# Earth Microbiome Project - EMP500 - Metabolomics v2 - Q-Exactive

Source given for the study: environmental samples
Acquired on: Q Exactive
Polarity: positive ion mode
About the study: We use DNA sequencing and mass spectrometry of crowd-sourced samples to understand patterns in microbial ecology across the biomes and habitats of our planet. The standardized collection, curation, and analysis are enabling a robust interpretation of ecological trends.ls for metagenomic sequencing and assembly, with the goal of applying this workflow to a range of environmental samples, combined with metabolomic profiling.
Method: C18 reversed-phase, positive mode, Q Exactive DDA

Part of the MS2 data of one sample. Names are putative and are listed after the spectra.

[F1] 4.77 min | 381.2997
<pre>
57.0340: 17 C3H5O+
57.0703: 59 C4H9+
67.0545: 54 C5H7+
69.0703: 25 C5H9+
71.0492: 16
71.0859: 18 C5H11+
79.0544: 27 C6H7+
81.0700: 95 C6H9+
83.0855: 23 C6H11+
85.0652: 26
91.0544: 25 C7H7+
93.0699: 40 C7H9+
95.0492: 18 C6H7O+
95.0854: 100 C7H11+
97.0646: 22 C6H9O+
105.0698: 23 C8H9+
107.0857: 40 C8H11+
109.1011: 48 C8H13+
113.0596: 15
119.0857: 31 C9H11+
121.1012: 40
123.1168: 19
127.1117: 25
131.0854: 30
133.1008: 27
135.0804: 14 C9H11O+
135.1171: 25
145.1014: 21
147.1164: 26
155.0702: 17
159.1167: 16
161.1323: 17
207.1742: 21
335.2951: 39
345.2786: 36 C23H37O2+ (loss of 2 H2O)
363.2894: 21
</pre>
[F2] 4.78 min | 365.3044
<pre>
55.0547: 26 C4H7+
57.0703: 56 C4H9+
67.0546: 67 C5H7+
69.0702: 41 C5H9+
71.0493: 38 C4H7O+
71.0857: 28 C5H11+
79.0543: 44 C6H7+
81.0700: 100 C6H9+
83.0856: 26 C6H11+
85.0649: 30 C5H9O+
91.0544: 35 C7H7+
93.0699: 64 C7H9+
95.0491: 23
95.0854: 87 C7H11+
97.0648: 29 C6H9O+
97.1011: 22 C7H13+
99.0803: 26 C6H11O+
105.0698: 35 C8H9+
107.0490: 28
107.0855: 46 C8H11+
109.1012: 55 C8H13+
111.0805: 25 C7H11O+
119.0855: 42 C9H11+
121.1010: 64
131.0851: 26
133.1010: 36
135.0804: 32 C9H11O+
135.1167: 36
145.1015: 32
147.1170: 31
205.0836: 52
206.1538: 21
273.1849: 30
284.1268: 21
291.1943: 37
347.2954: 41
</pre>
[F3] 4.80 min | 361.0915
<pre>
57.0339: 4 C3H5O+
67.0545: 9 C5H7+
69.0702: 6 C5H9+
79.0544: 5 C6H7+
81.0701: 13 C6H9+
91.0543: 4 C7H7+
93.0700: 7 C7H9+
95.0854: 11 C7H11+
107.0856: 7 C8H11+
109.1010: 4
119.0857: 5 C9H11+
121.1012: 8
135.0803: 6 C9H11O+
135.1167: 7
149.0961: 4 C10H13O+
231.0652: 20 C13H11O4+
235.0600: 6 C12H11O5+
259.0598: 100 C14H11O5+
273.0758: 9 C15H13O5+ (loss of C3H4O3)
291.0858: 4 C15H15O6+ (loss of C3H2O2)
297.0758: 4 C17H13O5+ (loss of CH2O2 + H2O)
301.0704: 39 C16H13O6+ (loss of C2H4O2)
315.0863: 12 C17H15O6+ (loss of CH2O2)
319.0817: 9 C16H15O7+ (loss of C2H2O)
343.0812: 14 C18H15O7+ (loss of H2O)
361.0916: 64 C18H17O8+ (precursor)
</pre>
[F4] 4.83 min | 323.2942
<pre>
55.0547: 23 C4H7+
57.0703: 59 C4H9+
67.0545: 51 C5H7+
69.0701: 53 C5H9+
71.0494: 16 C4H7O+
71.0858: 32 C5H11+
79.0544: 24 C6H7+
81.0700: 97 C6H9+
83.0492: 18 C5H7O+
83.0856: 35 C6H11+
91.0542: 18 C7H7+
93.0699: 47 C7H9+
95.0854: 100 C7H11+
97.0649: 18 C6H9O+
97.1012: 24 C7H13+
105.0698: 23 C8H9+
107.0855: 32 C8H11+
109.0647: 17 C7H9O+
109.1011: 53 C8H13+
119.0853: 28 C9H11+
121.1011: 40
123.1167: 16
127.1114: 18 C8H15O+
133.1012: 28
135.1167: 22
147.1169: 20
149.1323: 27 C11H17+
161.1324: 16
163.1479: 16 C12H19+
167.1428: 22 C11H19O+
169.1584: 25 C11H21O+
181.1587: 20 C12H21O+
189.1639: 17
305.2472: 24
305.2838: 21 C21H37O+ (loss of H2O)
323.2943: 22 C21H39O2+ (precursor)
</pre>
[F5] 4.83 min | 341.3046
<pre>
55.0547: 15 C4H7+
57.0703: 52 C4H9+
67.0546: 45 C5H7+
69.0702: 39 C5H9+
71.0494: 19 C4H7O+
71.0858: 30 C5H11+
79.0544: 22 C6H7+
81.0700: 85 C6H9+
83.0493: 22
83.0857: 29 C6H11+
91.0542: 18
93.0699: 51 C7H9+
95.0855: 100 C7H11+
97.0647: 21 C6H9O+
97.1012: 24 C7H13+
105.0700: 18
107.0855: 46 C8H11+
109.1012: 51 C8H13+
119.0855: 36 C9H11+
121.1009: 30
123.1166: 23
133.1010: 29
135.1166: 21
147.1170: 16
149.1321: 22 C11H17+
163.1482: 16 C12H19+
167.1430: 26 C11H19O+
169.1585: 42 C11H21O+
181.1585: 24 C12H21O+
183.1742: 21
259.2415: 32
287.0453: 15
287.2720: 17
305.2472: 21
305.2838: 15 C21H37O+ (loss of 2 H2O)
323.2941: 17 C21H39O2+ (loss of H2O)
</pre>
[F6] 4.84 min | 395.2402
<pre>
55.0546: 2 C4H7+
57.0703: 6 C4H9+
67.0545: 5 C5H7+
69.0702: 3 C5H9+
71.0857: 2 C5H11+
79.0544: 2 C6H7+
81.0700: 11 C6H9+
83.0490: 2 C5H7O+
83.0857: 2 C6H11+
85.1014: 3 C6H13+
91.0542: 3 C7H7+
93.0699: 4 C7H9+
95.0854: 11 C7H11+
97.0647: 2 C6H9O+
97.1008: 2 C7H13+
105.0697: 2 C8H9+
107.0853: 4 C8H11+
109.1011: 5 C8H13+
113.0956: 3 C7H13O+
119.0855: 5 C9H11+
121.1011: 4
123.1168: 2
127.1113: 2 C8H15O+
131.0851: 3
133.1010: 4
135.1168: 3
145.1007: 2
147.1167: 4
151.0359: 2 C6H8NaO3+
159.1165: 2 C12H15+
161.1318: 2
267.1927: 3 C14H28NaO3+
349.3089: 2
359.2935: 3
377.3061: 3
395.2385: 100 C20H36NaO6+ (precursor)
</pre>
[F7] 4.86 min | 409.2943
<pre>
55.0547: 19 C4H7+
57.0703: 60 C4H9+
67.0545: 59 C5H7+
69.0701: 37 C5H9+
71.0858: 43 C5H11+
79.0544: 28 C6H7+
81.0699: 95 C6H9+
83.0857: 24 C6H11+
91.0541: 32 C7H7+
93.0699: 61 C7H9+
95.0854: 100 C7H11+
97.0647: 22 C6H9O+
105.0698: 44 C8H9+
107.0853: 49 C8H11+
109.1012: 57 C8H13+
119.0855: 60 C9H11+
121.1010: 67
123.1167: 27
131.0855: 35
133.1011: 93
135.1166: 31
137.0961: 33 C9H13O+
141.1271: 25 C9H17O+
145.1012: 35
147.1166: 51
151.1116: 35 C10H15O+
159.1166: 27 C12H15+
161.1324: 34
163.1478: 21 C12H19+
173.1320: 26 C13H17+
313.2523: 20 C22H33O+ (loss of C2H8O4)
331.2627: 73 C22H35O2+ (loss of C2H6O3)
349.2740: 26 C22H37O3+ (loss of C2H4O2)
373.3102: 39
391.3196: 20
409.2964: 19 C24H41O5+ (precursor)
</pre>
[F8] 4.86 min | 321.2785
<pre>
55.0546: 13 C4H7+
57.0703: 65 C4H9+
67.0545: 45 C5H7+
69.0702: 18 C5H9+
71.0858: 23 C5H11+
79.0544: 16 C6H7+
81.0699: 69 C6H9+
83.0856: 24 C6H11+
91.0541: 16 C7H7+
93.0698: 33 C7H9+
95.0854: 64 C7H11+
97.0647: 10 C6H9O+
97.1011: 12 C7H13+
105.0698: 23 C8H9+
107.0854: 25 C8H11+
109.1011: 100 C8H13+
111.0804: 13 C7H11O+
119.0854: 19 C9H11+
121.1010: 27
123.1167: 34
125.0959: 10 C8H13O+
127.1115: 27 C8H15O+
131.0854: 17
133.1009: 25
135.1165: 18
141.1271: 14 C9H17O+
145.1010: 21
147.1166: 23
161.1323: 14
187.1477: 30
201.1635: 12
229.1586: 18
245.2262: 12 C18H29+ (loss of C3H8O2)
285.2573: 17 C21H33+ (loss of 2 H2O)
303.2672: 22 C21H35O+ (loss of H2O)
321.2782: 95 C21H37O2+ (precursor)
</pre>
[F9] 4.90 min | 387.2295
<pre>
55.0547: 26 C4H7+
57.0339: 31 C3H5O+
67.0545: 100 C5H7+
69.0701: 38 C5H9+
71.0857: 13 C5H11+
79.0544: 60 C6H7+
81.0700: 90 C6H9+
83.0855: 24 C6H11+
91.0541: 36 C7H7+
93.0698: 87 C7H9+
95.0854: 93 C7H11+
97.0644: 11 C6H9O+
97.1012: 14 C7H13+
99.0805: 14 C6H11O+
105.0699: 34 C8H9+
107.0854: 68 C8H11+
109.1012: 53 C8H13+
119.0855: 36 C9H11+
121.1010: 63
131.0854: 16
133.1009: 34
135.1166: 45
145.1009: 15
147.1168: 35
149.1325: 24 C11H17+
159.1166: 14 C12H15+
161.1322: 24
163.1117: 11 C11H15O+
171.1168: 15 C13H15+
175.1478: 17 C13H19+
185.1322: 12 C14H17+
234.9917: 13
259.2054: 24 C18H27O+
277.2159: 29 C18H29O2+
351.2517: 11
387.2289: 96 C22H36KO3+ (precursor)
</pre>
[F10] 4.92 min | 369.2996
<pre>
55.0547: 19 C4H7+
57.0703: 56 C4H9+
67.0545: 66 C5H7+
69.0701: 39 C5H9+
71.0858: 18 C5H11+
79.0544: 32 C6H7+
81.0700: 97 C6H9+
83.0856: 30 C6H11+
85.0650: 16 C5H9O+
85.1013: 23 C6H13+
93.0699: 51 C7H9+
95.0855: 100 C7H11+
97.0647: 20 C6H9O+
97.1010: 22 C7H13+
105.0699: 17 C8H9+
107.0855: 43 C8H11+
109.1011: 54 C8H13+
113.0959: 21 C7H13O+
119.0855: 22 C9H11+
121.1011: 60
123.1167: 23
125.0959: 16 C8H13O+
127.1117: 27 C8H15O+
131.0851: 17
133.1011: 24
135.1166: 51
149.1324: 33 C11H17+
155.1428: 17 C10H19O+
235.0599: 64
270.0285: 51
272.0256: 31
277.2154: 20
315.2671: 16 C22H35O+ (loss of 3 H2O)
333.2064: 18
333.2784: 80 C22H37O2+ (loss of 2 H2O)
351.2887: 99 C22H39O3+ (loss of H2O)
</pre>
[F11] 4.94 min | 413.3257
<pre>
55.0547: 8 C4H7+
57.0339: 10 C3H5O+
57.0703: 26 C4H9+
67.0545: 27 C5H7+
69.0702: 17 C5H9+
71.0858: 9 C5H11+
79.0543: 6 C6H7+
81.0700: 57 C6H9+
83.0856: 16 C6H11+
85.0648: 11 C5H9O+
93.0699: 16 C7H9+
95.0855: 62 C7H11+
97.0648: 6 C6H9O+
97.1011: 12 C7H13+
105.0698: 6 C8H9+
107.0854: 12 C8H11+
109.1011: 29 C8H13+
119.0854: 7 C9H11+
121.1011: 26
123.1166: 13
127.1116: 12 C8H15O+
133.1011: 9
135.1167: 21
137.1324: 6 C10H17+
141.1272: 8 C9H17O+
147.1167: 10
149.1324: 10 C11H17+
155.1431: 7 C10H19O+
161.1324: 8
163.1481: 6 C12H19+
169.1587: 7 C11H21O+
225.1843: 6 C14H25O2+
331.2990: 18 C23H39O+ (loss of CH6O4)
349.3098: 100 C23H41O2+ (loss of CH2O2 + H2O)
377.3043: 7 C24H41O3+ (loss of 2 H2O)
395.3155: 9 C24H43O4+ (loss of H2O)
</pre>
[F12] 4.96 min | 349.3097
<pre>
55.0547: 19 C4H7+
57.0703: 69 C4H9+
67.0545: 61 C5H7+
69.0702: 27 C5H9+
71.0493: 24 C4H7O+
71.0857: 17 C5H11+
79.0544: 25 C6H7+
81.0700: 100 C6H9+
83.0856: 26 C6H11+
85.0648: 18 C5H9O+
91.0541: 28 C7H7+
93.0698: 45 C7H9+
95.0490: 16 C6H7O+
95.0854: 98 C7H11+
97.0648: 23 C6H9O+
97.1012: 13 C7H13+
105.0699: 25 C8H9+
107.0491: 14
107.0854: 37 C8H11+
109.1011: 45 C8H13+
111.0802: 20 C7H11O+
119.0854: 34 C9H11+
121.1010: 47
123.1166: 22
127.1115: 24 C8H15O+
131.0852: 22
133.1011: 31
135.1166: 34
137.0961: 16 C9H13O+
145.1009: 22
147.1167: 24
149.1323: 16 C11H17+
159.1168: 15 C12H15+
331.2624: 14
331.2991: 31
349.3098: 99 C23H41O2+ (precursor)
</pre>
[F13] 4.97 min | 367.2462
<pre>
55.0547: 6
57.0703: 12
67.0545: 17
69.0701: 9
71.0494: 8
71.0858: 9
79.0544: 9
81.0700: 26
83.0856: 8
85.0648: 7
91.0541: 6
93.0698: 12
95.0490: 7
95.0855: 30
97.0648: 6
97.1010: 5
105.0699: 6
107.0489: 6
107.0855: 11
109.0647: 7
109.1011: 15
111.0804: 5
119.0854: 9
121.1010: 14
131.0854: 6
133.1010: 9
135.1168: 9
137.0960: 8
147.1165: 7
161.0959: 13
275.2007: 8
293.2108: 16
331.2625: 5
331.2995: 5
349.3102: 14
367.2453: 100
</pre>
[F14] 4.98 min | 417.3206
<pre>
57.0703: 61 C4H9+
67.0546: 37 C5H7+
69.0703: 13 C5H9+
71.0859: 27 C5H11+
79.0544: 17 C6H7+
81.0700: 70 C6H9+
83.0857: 18 C6H11+
91.0541: 29 C7H7+
93.0698: 33 C7H9+
95.0491: 13 C6H7O+
95.0854: 44 C7H11+
97.0647: 17 C6H9O+
105.0697: 39 C8H9+
107.0855: 34 C8H11+
109.1011: 44 C8H13+
119.0855: 32 C9H11+
121.1011: 36
123.1166: 15
127.1116: 28 C8H15O+
131.0855: 17
133.1009: 74
135.1167: 22
141.1270: 20 C9H17O+
145.1009: 18
147.1167: 41
149.1323: 15 C11H17+
151.1115: 25 C10H15O+
163.1477: 15 C12H19+
165.1274: 13 C11H17O+
169.1582: 15 C11H21O+
187.1479: 14 C14H19+
215.1277: 24 C11H19O4+
229.1428: 47 C12H21O4+
327.2681: 15 C23H35O+ (loss of H10O5)
345.2787: 100 C23H37O2+ (loss of H8O4)
363.2889: 73 C23H39O3+ (loss of 3 H2O)
</pre>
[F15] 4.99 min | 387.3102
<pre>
55.0547: 28 C4H7+
57.0339: 29 C3H5O+
57.0703: 22 C4H9+
67.0545: 90 C5H7+
69.0702: 32 C5H9+
71.0859: 15 C5H11+
79.0544: 44 C6H7+
81.0699: 100 C6H9+
83.0857: 30 C6H11+
91.0542: 40 C7H7+
93.0698: 65 C7H9+
95.0854: 95 C7H11+
97.0649: 12 C6H9O+
99.0801: 18 C6H11O+
105.0698: 43 C8H9+
107.0854: 53 C8H11+
109.1011: 42 C8H13+
119.0854: 41 C9H11+
121.1010: 53
123.1167: 14
131.0853: 20
133.1008: 40
135.1168: 40
143.0859: 12 C11H11+
145.1012: 15
147.1168: 50
149.1324: 28 C11H17+
159.1165: 14 C12H15+
161.1322: 22
163.1479: 16 C12H19+
165.1268: 12 C11H17O+
175.1480: 14 C13H19+
259.2050: 17
277.2160: 21
333.2789: 31 C22H37O2+ (loss of 3 H2O)
351.2888: 20 C22H39O3+ (loss of 2 H2O)
</pre>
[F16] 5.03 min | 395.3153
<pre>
55.0547: 14 C4H7+
57.0703: 67 C4H9+
67.0545: 54 C5H7+
69.0702: 26 C5H9+
71.0493: 11
71.0858: 21 C5H11+
79.0543: 19 C6H7+
81.0700: 88 C6H9+
83.0856: 28 C6H11+
85.0648: 18 C5H9O+
91.0543: 20 C7H7+
93.0698: 38 C7H9+
95.0854: 100 C7H11+
97.0646: 13 C6H9O+
97.1013: 16 C7H13+
105.0699: 22 C8H9+
107.0855: 29 C8H11+
109.1011: 59 C8H13+
119.0854: 30 C9H11+
121.1011: 49
123.1168: 20
127.1118: 29
131.0851: 20
133.1009: 27
135.1166: 28
137.1322: 11 C10H17+
141.1269: 16
145.1009: 13
147.1169: 31
149.1327: 15 C11H17+
159.1165: 10 C12H15+
161.1322: 20
331.2997: 11
349.3098: 60
359.2942: 29
377.3043: 26 C24H41O3+ (loss of H2O)
</pre>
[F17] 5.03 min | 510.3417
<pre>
58.0656: 8 C3H8N+
60.0813: 5 C3H10N+
144.1024: 10 C7H14NO2+
236.1490: 100 C10H22NO5+
492.3328: 9 C28H46NO6+ (loss of H2O)
510.3438: 40 C28H48NO7+ (precursor)
</pre>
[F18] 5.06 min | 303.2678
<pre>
55.0546: 7 C4H7+
57.0704: 21 C4H9+
67.0546: 32 C5H7+
69.0701: 14 C5H9+
79.0543: 26 C6H7+
81.0700: 39 C6H9+
83.0857: 11 C6H11+
91.0541: 17 C7H7+
93.0698: 47 C7H9+
95.0855: 52 C7H11+
97.1010: 8 C7H13+
105.0698: 25 C8H9+
107.0854: 45 C8H11+
109.1011: 26 C8H13+
117.0699: 12 C9H9+
119.0855: 25 C9H11+
121.1010: 68
123.1165: 13
131.0854: 29
133.1012: 25
135.1167: 40
145.1011: 31
147.1168: 25
149.1325: 16 C11H17+
159.1169: 18 C12H15+
161.1319: 18
163.1481: 14 C12H19+
173.1321: 15 C13H17+
175.1478: 7 C13H19+
177.1638: 16 C13H21+
187.1487: 15 C14H19+
189.1631: 7 C14H21+
191.1794: 9 C14H23+
201.1638: 9 C15H21+
285.2573: 34 C21H33+ (loss of H2O)
303.2679: 100 C21H35O+ (precursor)
</pre>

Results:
F1 (381.2997): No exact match. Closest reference: FA 20:3;O2 ([M+H]+ 339.2530), shifted by +42.0470 (+C3H6). Formula C23H40O4, [M+H]+. The scaffold is a hypothesis.
F2 (365.3044): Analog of FA 18:2;O; mass difference +68.0626, +C5H8. Ion C23H41O3+, neutral C23H40O3. The formula is firmer than the structure.
F3 (361.0915): Ion formula C18H17O8+; adduct and structure open.
F4 (323.2942): Ion formula C21H39O2+; adduct and structure open. Possibly an in-source product of F5.
F5 (341.3046): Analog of FA 18:1; mass difference +58.0419, +C3H6O. So [M+H]+ of C21H40O3. The formula is firmer than the structure.
F6 (395.2402): Ion C20H36NaO6+, likely [M+Na]+ of C20H36O6; structure open.
F7 (409.2943): Ion formula C24H41O5+; adduct and structure open.
F8 (321.2785): Ion formula C21H37O2+; adduct and structure open.
F9 (387.2295): Ion C22H36KO3+; neutral C22H36O3, RDBE 5; structure open.
F10 (369.2996): Ion formula C22H41O4+; adduct and structure open.
F11 (413.3257): Ion C24H45O5+, likely [M+H]+ of C24H44O5; structure open. Likely class: Fatty Acyls.
F12 (349.3097): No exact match. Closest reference: FA 18:2 ([M+H]+ 281.2475), shifted by +68.0626 (+C5H8). That gives C23H40O2 ([M+H]+). The scaffold is a hypothesis. Possibly an in-source product of F11.
F13 (367.2462): Unassigned.
F14 (417.3206): Best ion formula, uncertain: C23H45O6+.
F15 (387.3102): Best ion formula, uncertain: C22H43O5+.
F16 (395.3153): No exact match. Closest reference: FA 20:2;O ([M+H-H2O]+ 307.2632), shifted by +88.0524 (+C4H8O2). That gives C24H43O4+. Treat the relationship as a lead only.
F17 (510.3417): Ion formula C28H48NO7+; adduct and structure open.
F18 (303.2678): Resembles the [M+H-H2O]+ spectrum of FA 20:3 (m/z 289.2526); the precursor differs by +CH2. That gives C21H35O+. Reads as one more CH2 (methylated form or homolog).
